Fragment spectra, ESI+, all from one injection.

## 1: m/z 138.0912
m/z=67.0545, ab=13, annotation=C5H7+;
m/z=81.0700, ab=17, annotation=C6H9+;
m/z=82.0653, ab=17, annotation=C5H8N+;
m/z=83.0492, ab=18, annotation=C5H7O+;
m/z=91.0543, ab=13, annotation=C7H7+;
m/z=93.0699, ab=20, annotation=C7H9+;
m/z=95.0490, ab=17, annotation=C6H7O+;
m/z=109.0647, ab=14, annotation=C7H9O+;
m/z=110.0601, ab=44, annotation=C6H8NO+;
m/z=120.0444, ab=34;
m/z=121.0396, ab=23;
m/z=121.0647, ab=100, annotation=C8H9O+;
m/z=122.0600, ab=12, annotation=C7H8NO+;
m/z=138.0914, ab=30, annotation=C8H12NO+ (precursor)
Assignment: Ion formula C8H12NO+; adduct and structure open. Estimated probability 0.99. tR 59 s.

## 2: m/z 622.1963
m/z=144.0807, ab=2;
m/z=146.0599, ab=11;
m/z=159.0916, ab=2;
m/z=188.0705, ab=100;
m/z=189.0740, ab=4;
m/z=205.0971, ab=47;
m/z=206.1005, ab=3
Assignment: Unassigned. tR 61 s.

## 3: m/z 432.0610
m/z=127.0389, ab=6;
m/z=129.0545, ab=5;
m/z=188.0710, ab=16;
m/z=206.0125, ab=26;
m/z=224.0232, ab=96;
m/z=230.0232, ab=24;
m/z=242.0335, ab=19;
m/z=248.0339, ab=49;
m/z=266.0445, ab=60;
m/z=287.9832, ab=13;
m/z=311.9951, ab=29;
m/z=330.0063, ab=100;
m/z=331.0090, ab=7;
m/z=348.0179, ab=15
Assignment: Not annotated. tR 61 s.

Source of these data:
Sample origin: Homo sapiens
MS platform: Q Exactive
Run details: clinical group: no diabetes, overweight; method: C18 RP-UHPLC, positive mode, Q Exactive; material: urine
Study: IIN - Seed Urine Data
